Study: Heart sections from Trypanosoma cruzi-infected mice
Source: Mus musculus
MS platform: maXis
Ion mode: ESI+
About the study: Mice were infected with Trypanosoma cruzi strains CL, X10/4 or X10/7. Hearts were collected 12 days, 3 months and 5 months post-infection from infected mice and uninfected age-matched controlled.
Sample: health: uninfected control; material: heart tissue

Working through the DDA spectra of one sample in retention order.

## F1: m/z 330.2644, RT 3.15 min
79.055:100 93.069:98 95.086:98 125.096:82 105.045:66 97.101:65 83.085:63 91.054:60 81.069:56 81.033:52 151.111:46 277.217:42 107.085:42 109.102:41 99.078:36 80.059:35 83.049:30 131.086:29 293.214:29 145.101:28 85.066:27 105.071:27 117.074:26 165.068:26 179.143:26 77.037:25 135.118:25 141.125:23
Ion C18H36NO4+, likely [M+NH4]+ of C18H32O4; structure open.
Peak assignments: 77.037: C6H5+; 79.055: C6H7+; 81.033: C5H5O+; 81.069: C6H9+; 83.049: C5H7O+; 83.085: C6H11+; 85.066: C5H9O+; 91.054: C7H7+; 93.069: C7H9+; 95.086: C7H11+; 97.101: C7H13+; 105.071: C8H9+; 107.085: C8H11+; 109.102: C8H13+; 125.096: C8H13O+; 131.086: C10H11+; 135.118: C10H15+; 145.101: C11H13+; 151.111: C10H15O+; 179.143: C12H19O+; 277.217: C18H29O2+

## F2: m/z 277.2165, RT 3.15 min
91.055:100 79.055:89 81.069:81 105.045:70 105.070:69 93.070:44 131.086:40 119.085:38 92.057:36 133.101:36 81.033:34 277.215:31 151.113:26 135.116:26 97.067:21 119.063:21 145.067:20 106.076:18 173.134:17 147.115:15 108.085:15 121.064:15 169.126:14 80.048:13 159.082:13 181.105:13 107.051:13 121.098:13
The ion is C18H29O2+.
Peak assignments: 79.055: C6H7+; 81.033: C5H5O+; 81.069: C6H9+; 91.055: C7H7+; 93.070: C7H9+; 105.070: C8H9+; 119.085: C9H11+; 121.064: C8H9O+; 131.086: C10H11+; 133.101: C10H13+; 135.116: C10H15+; 147.115: C11H15+; 151.113: C10H15O+; 173.134: C13H17+; 277.215: precursor

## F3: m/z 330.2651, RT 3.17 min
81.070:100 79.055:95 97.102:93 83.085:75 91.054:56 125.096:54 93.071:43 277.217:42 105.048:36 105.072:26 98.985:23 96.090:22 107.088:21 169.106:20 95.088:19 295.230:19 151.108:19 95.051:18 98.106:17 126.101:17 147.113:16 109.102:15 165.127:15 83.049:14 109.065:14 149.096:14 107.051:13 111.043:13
Ion C18H36NO4+, likely [M+NH4]+ of C18H32O4; structure open.
Peak assignments: 79.055: C6H7+; 81.070: C6H9+; 83.049: C5H7O+; 83.085: C6H11+; 91.054: C7H7+; 93.071: C7H9+; 95.051: C6H7O+; 97.102: C7H13+; 105.072: C8H9+; 109.065: C7H9O+; 109.102: C8H13+; 111.043: C6H7O2+; 125.096: C8H13O+; 149.096: C10H13O+; 165.127: C11H17O+; 277.217: C18H29O2+; 295.230: C18H31O3+

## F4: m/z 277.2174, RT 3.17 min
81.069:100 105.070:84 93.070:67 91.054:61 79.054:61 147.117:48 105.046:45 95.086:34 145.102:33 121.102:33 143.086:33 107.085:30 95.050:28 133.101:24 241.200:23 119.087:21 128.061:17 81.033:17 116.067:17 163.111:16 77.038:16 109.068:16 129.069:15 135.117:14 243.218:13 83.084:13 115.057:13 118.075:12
The ion is C18H29O2+. Co-elutes with F1, which gives this ion as a fragment: possibly formed in the source.
Peak assignments: 77.038: C6H5+; 79.054: C6H7+; 81.033: C5H5O+; 81.069: C6H9+; 83.084: C6H11+; 91.054: C7H7+; 93.070: C7H9+; 95.050: C6H7O+; 95.086: C7H11+; 105.070: C8H9+; 107.085: C8H11+; 119.087: C9H11+; 121.102: C9H13+; 129.069: C10H9+; 133.101: C10H13+; 135.117: C10H15+; 143.086: C11H11+; 145.102: C11H13+; 147.117: C11H15+; 163.111: C11H15O+

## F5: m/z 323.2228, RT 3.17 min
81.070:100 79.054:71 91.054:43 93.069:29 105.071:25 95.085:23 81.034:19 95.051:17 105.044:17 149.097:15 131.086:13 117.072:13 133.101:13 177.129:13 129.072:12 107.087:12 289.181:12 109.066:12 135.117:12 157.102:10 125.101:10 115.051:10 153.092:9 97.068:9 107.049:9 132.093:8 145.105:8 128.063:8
The ion is C19H31O4+.
Peak assignments: 79.054: C6H7+; 81.034: C5H5O+; 81.070: C6H9+; 91.054: C7H7+; 93.069: C7H9+; 95.051: C6H7O+; 95.085: C7H11+; 105.071: C8H9+; 107.049: C7H7O+; 107.087: C8H11+; 109.066: C7H9O+; 117.072: C9H9+; 131.086: C10H11+; 133.101: C10H13+; 135.117: C10H15+; 149.097: C10H13O+; 153.092: C9H13O2+; 157.102: C12H13+; 177.129: C12H17O+; 289.181: C18H25O3+

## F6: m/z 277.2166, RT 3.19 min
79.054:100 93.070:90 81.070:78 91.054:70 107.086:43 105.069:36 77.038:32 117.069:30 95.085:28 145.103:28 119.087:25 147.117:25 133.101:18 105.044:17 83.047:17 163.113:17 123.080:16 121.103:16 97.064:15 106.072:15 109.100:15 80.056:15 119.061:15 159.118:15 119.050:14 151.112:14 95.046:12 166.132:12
The ion is C18H29O2+.
Peak assignments: 77.038: C6H5+; 79.054: C6H7+; 81.070: C6H9+; 91.054: C7H7+; 93.070: C7H9+; 95.085: C7H11+; 97.064: C6H9O+; 105.069: C8H9+; 107.086: C8H11+; 109.100: C8H13+; 117.069: C9H9+; 119.050: C8H7O+; 119.087: C9H11+; 121.103: C9H13+; 123.080: C8H11O+; 133.101: C10H13+; 145.103: C11H13+; 147.117: C11H15+; 151.112: C10H15O+; 159.118: C12H15+; 163.113: C11H15O+

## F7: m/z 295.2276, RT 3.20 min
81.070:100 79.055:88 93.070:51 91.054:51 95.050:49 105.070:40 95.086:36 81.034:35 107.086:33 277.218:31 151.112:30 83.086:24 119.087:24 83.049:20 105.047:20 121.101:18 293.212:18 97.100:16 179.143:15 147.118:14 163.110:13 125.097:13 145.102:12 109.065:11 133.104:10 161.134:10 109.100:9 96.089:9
Ion formula probably C18H31O3+.
Peak assignments: 79.055: C6H7+; 81.034: C5H5O+; 81.070: C6H9+; 83.049: C5H7O+; 83.086: C6H11+; 91.054: C7H7+; 93.070: C7H9+; 95.050: C6H7O+; 95.086: C7H11+; 97.100: C7H13+; 105.070: C8H9+; 107.086: C8H11+; 109.065: C7H9O+; 109.100: C8H13+; 119.087: C9H11+; 121.101: C9H13+; 125.097: C8H13O+; 145.102: C11H13+; 147.118: C11H15+; 151.112: C10H15O+; 161.134: C12H17+; 163.110: C11H15O+; 179.143: C12H19O+; 277.218: C18H29O2+

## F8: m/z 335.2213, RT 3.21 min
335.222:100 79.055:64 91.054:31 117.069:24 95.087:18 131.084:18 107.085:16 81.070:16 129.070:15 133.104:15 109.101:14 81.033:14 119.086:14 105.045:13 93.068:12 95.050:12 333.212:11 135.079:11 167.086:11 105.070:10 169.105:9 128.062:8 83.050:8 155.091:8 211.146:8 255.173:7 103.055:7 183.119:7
The ion is C20H31O4+.
Ranked candidates for C20H32O5 [M+H-H2O]+: 0.17 15-keto Prostaglandin E1, CCCCCC(=O)C=CC1C(O)CC(=O)C1CCCCCCC(=O)O; 0.03 PGI2, CCCCCC(O)C=CC1C(O)CC2OC(=CCCCC(=O)O)CC21; 0.80 other
Peak assignments: 79.055: C6H7+; 81.033: C5H5O+; 81.070: C6H9+; 83.050: C5H7O+; 91.054: C7H7+; 93.068: C7H9+; 95.050: C6H7O+; 95.087: C7H11+; 103.055: C8H7+; 105.070: C8H9+; 107.085: C8H11+; 109.101: C8H13+; 117.069: C9H9+; 119.086: C9H11+; 129.070: C10H9+; 131.084: C10H11+; 167.086: C13H11+; 183.119: C14H15+; 255.173: C18H23O+; 335.222: precursor

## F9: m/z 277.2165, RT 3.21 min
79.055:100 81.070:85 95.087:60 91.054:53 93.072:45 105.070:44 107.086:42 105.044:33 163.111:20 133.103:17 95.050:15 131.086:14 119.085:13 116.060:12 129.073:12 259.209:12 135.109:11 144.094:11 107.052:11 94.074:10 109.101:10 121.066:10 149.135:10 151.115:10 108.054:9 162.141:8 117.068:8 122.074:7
The ion is C18H29O2+.
Peak assignments: 79.055: C6H7+; 81.070: C6H9+; 91.054: C7H7+; 95.050: C6H7O+; 95.087: C7H11+; 105.070: C8H9+; 107.086: C8H11+; 109.101: C8H13+; 117.068: C9H9+; 119.085: C9H11+; 121.066: C8H9O+; 131.086: C10H11+; 133.103: C10H13+; 163.111: C11H15O+

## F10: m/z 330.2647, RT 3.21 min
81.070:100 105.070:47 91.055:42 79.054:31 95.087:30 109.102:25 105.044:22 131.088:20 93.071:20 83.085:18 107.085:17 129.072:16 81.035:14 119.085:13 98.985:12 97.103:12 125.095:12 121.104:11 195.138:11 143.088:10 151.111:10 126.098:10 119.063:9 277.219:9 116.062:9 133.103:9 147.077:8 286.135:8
The ion is C18H36NO4+.
Peak assignments: 79.054: C6H7+; 81.035: C5H5O+; 81.070: C6H9+; 83.085: C6H11+; 91.055: C7H7+; 93.071: C7H9+; 95.087: C7H11+; 105.070: C8H9+; 107.085: C8H11+; 109.102: C8H13+; 119.085: C9H11+; 125.095: C8H13O+; 133.103: C10H13+; 151.111: C10H15O+; 277.219: C18H29O2+

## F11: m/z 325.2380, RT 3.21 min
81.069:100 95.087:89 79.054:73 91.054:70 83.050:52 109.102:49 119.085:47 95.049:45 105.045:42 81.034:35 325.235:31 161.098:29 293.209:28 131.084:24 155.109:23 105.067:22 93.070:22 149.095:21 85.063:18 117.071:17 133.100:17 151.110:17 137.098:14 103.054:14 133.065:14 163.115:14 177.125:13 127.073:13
The ion is C19H33O4+.
Peak assignments: 79.054: C6H7+; 81.034: C5H5O+; 81.069: C6H9+; 83.050: C5H7O+; 85.063: C5H9O+; 91.054: C7H7+; 93.070: C7H9+; 95.049: C6H7O+; 95.087: C7H11+; 103.054: C8H7+; 109.102: C8H13+; 117.071: C9H9+; 119.085: C9H11+; 131.084: C10H11+; 133.065: C9H9O+; 133.100: C10H13+; 149.095: C10H13O+; 293.209: C18H29O3+; 325.235: precursor

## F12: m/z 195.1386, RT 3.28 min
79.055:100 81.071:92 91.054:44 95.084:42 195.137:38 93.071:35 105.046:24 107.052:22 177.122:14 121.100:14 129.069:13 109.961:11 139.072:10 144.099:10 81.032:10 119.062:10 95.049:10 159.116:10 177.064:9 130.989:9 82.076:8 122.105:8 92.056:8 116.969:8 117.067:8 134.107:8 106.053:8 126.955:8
The ion is C12H19O2+.
Ranked candidates for C12H18O2 [M+H]+: 0.07 (4-prop-1-en-2-ylcyclohexen-1-yl)methyl acetate, C=C(C)C1CC=C(COC(C)=O)CC1; 0.03 C=C1C(OC(C)=O)CC2(C(C)C)CC12; 0.03 7-methyl-1-oxacyclododeca-6,10-dien-2-one, CC1=CCCCC(=O)OCC=CCC1; 0.87 other
Peak assignments: 79.055: C6H7+; 81.032: C5H5O+; 81.071: C6H9+; 91.054: C7H7+; 93.071: C7H9+; 95.049: C6H7O+; 95.084: C7H11+; 121.100: C9H13+; 129.069: C10H9+; 159.116: C12H15+; 195.137: precursor

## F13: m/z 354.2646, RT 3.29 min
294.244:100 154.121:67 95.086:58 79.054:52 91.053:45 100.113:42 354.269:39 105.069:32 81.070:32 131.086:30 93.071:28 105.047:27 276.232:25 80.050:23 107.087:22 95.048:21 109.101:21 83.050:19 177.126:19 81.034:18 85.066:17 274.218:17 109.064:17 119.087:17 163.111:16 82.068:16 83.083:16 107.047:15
The ion is C20H36NO4+.
Peak assignments: 79.054: C6H7+; 80.050: C5H6N+; 81.034: C5H5O+; 81.070: C6H9+; 83.050: C5H7O+; 85.066: C5H9O+; 91.053: C7H7+; 93.071: C7H9+; 95.048: C6H7O+; 95.086: C7H11+; 100.113: C6H14N+; 105.069: C8H9+; 107.087: C8H11+; 109.064: C7H9O+; 109.101: C8H13+; 119.087: C9H11+; 131.086: C10H11+; 154.121: C9H16NO+; 163.111: C11H15O+; 177.126: C12H17O+; 274.218: C18H28NO+; 276.232: C18H30NO+; 294.244: C18H32NO2+

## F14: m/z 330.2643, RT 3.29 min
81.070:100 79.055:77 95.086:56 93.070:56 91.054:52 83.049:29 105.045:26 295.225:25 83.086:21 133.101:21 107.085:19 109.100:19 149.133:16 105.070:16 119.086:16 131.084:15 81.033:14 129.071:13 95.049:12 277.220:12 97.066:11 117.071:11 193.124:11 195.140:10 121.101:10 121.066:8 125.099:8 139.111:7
Ion C18H36NO4+, likely [M+NH4]+ of C18H32O4; structure open.
Peak assignments: 79.055: C6H7+; 81.033: C5H5O+; 81.070: C6H9+; 83.049: C5H7O+; 83.086: C6H11+; 91.054: C7H7+; 93.070: C7H9+; 95.049: C6H7O+; 95.086: C7H11+; 97.066: C6H9O+; 105.070: C8H9+; 107.085: C8H11+; 109.100: C8H13+; 117.071: C9H9+; 119.086: C9H11+; 121.066: C8H9O+; 121.101: C9H13+; 129.071: C10H9+; 131.084: C10H11+; 133.101: C10H13+; 139.111: C9H15O+; 149.133: C11H17+; 277.220: C18H29O2+; 295.225: C18H31O3+

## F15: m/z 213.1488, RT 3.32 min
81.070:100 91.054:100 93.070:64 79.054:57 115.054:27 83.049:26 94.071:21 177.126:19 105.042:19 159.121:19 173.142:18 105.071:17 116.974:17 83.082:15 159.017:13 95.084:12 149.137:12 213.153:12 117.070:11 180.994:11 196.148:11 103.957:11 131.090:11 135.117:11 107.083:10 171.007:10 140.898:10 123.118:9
The ion is C12H21O3+.
Peak assignments: 79.054: C6H7+; 81.070: C6H9+; 83.049: C5H7O+; 91.054: C7H7+; 93.070: C7H9+; 95.084: C7H11+; 105.071: C8H9+; 115.054: C9H7+; 117.070: C9H9+; 123.118: C9H15+; 135.117: C10H15+; 177.126: C12H17O+

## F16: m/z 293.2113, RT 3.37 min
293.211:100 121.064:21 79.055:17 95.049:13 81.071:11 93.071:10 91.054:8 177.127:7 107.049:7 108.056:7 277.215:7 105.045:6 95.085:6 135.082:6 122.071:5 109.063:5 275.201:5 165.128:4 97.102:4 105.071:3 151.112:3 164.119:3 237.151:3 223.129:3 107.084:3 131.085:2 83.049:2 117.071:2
The ion is C18H29O3+.
Peak assignments: 79.055: C6H7+; 81.071: C6H9+; 83.049: C5H7O+; 91.054: C7H7+; 93.071: C7H9+; 95.049: C6H7O+; 95.085: C7H11+; 97.102: C7H13+; 105.071: C8H9+; 107.049: C7H7O+; 107.084: C8H11+; 109.063: C7H9O+; 117.071: C9H9+; 121.064: C8H9O+; 131.085: C10H11+; 135.082: C9H11O+; 151.112: C10H15O+; 165.128: C11H17O+; 177.127: C12H17O+; 237.151: C14H21O3+; 275.201: C18H27O2+; 293.211: precursor

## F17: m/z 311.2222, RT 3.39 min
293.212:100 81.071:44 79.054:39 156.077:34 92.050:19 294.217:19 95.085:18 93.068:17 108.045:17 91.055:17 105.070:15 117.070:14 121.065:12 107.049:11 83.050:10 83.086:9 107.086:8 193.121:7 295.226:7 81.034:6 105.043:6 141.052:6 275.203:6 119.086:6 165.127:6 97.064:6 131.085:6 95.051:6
The ion is C18H31O4+.
Peak assignments: 79.054: C6H7+; 81.034: C5H5O+; 81.071: C6H9+; 83.050: C5H7O+; 83.086: C6H11+; 91.055: C7H7+; 93.068: C7H9+; 95.051: C6H7O+; 95.085: C7H11+; 97.064: C6H9O+; 105.070: C8H9+; 107.049: C7H7O+; 107.086: C8H11+; 117.070: C9H9+; 119.086: C9H11+; 121.065: C8H9O+; 131.085: C10H11+; 165.127: C11H17O+; 193.121: C12H17O2+; 275.203: C18H27O2+; 293.212: C18H29O3+

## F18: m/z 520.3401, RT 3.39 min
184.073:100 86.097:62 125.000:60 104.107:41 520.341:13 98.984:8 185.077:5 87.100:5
LPC 18:2, C26H50NO7P, [M+H]+; lysophosphatidylcholine by its class-specific fragments.
Peak assignments: 86.097: C5H12N+; 98.984: H4O4P+; 104.107: C5H14NO+; 125.000: C2H6O4P+; 184.073: C5H15NO4P+; 520.341: precursor

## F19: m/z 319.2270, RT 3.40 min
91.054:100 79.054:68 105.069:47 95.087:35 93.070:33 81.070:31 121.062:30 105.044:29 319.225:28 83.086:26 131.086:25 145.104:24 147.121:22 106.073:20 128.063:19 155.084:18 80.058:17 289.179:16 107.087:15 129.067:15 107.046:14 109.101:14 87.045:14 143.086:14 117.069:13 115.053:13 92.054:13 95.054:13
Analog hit: 15-keto Prostaglandin E1 | CCCCCC(=O)C=CC1C(O)CC(=O)C1CCCCCCC(=O)O | [M+H-H2O]+ | delta -15.9949 | -O. That gives C20H31O3+. The scaffold is a hypothesis.
Peak assignments: 79.054: C6H7+; 81.070: C6H9+; 91.054: C7H7+; 93.070: C7H9+; 95.087: C7H11+; 105.069: C8H9+; 107.087: C8H11+; 115.053: C9H7+; 117.069: C9H9+; 131.086: C10H11+; 143.086: C11H11+; 155.084: C12H11+; 319.225: precursor

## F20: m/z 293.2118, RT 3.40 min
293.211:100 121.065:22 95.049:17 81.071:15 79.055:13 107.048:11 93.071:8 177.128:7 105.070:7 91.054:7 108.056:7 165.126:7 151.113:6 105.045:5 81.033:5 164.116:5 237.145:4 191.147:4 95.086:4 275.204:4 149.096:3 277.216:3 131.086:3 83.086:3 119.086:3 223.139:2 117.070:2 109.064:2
The ion is C18H29O3+.
Peak assignments: 79.055: C6H7+; 81.033: C5H5O+; 81.071: C6H9+; 83.086: C6H11+; 91.054: C7H7+; 93.071: C7H9+; 95.049: C6H7O+; 95.086: C7H11+; 105.070: C8H9+; 107.048: C7H7O+; 109.064: C7H9O+; 117.070: C9H9+; 119.086: C9H11+; 121.065: C8H9O+; 131.086: C10H11+; 149.096: C10H13O+; 151.113: C10H15O+; 165.126: C11H17O+; 177.128: C12H17O+; 275.204: C18H27O2+; 293.211: precursor

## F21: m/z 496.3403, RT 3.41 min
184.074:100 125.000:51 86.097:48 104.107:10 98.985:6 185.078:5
LPC 16:0, C24H50NO7P, [M+H]+; lysophosphatidylcholine by its class-specific fragments.
Peak assignments: 86.097: C5H12N+; 98.985: H4O4P+; 104.107: C5H14NO+; 125.000: C2H6O4P+

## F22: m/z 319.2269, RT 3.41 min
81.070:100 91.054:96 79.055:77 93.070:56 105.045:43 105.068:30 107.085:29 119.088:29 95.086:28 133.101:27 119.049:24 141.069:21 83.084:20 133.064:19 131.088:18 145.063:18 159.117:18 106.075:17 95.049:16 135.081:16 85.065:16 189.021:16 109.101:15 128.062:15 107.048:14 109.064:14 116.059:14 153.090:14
The ion is C20H31O3+.
Peak assignments: 79.055: C6H7+; 81.070: C6H9+; 83.084: C6H11+; 85.065: C5H9O+; 91.054: C7H7+; 93.070: C7H9+; 95.049: C6H7O+; 95.086: C7H11+; 105.068: C8H9+; 107.085: C8H11+; 109.064: C7H9O+; 109.101: C8H13+; 119.049: C8H7O+; 119.088: C9H11+; 133.064: C9H9O+; 133.101: C10H13+; 135.081: C9H11O+; 141.069: C11H9+; 145.063: C10H9O+; 153.090: C9H13O2+; 159.117: C12H15+
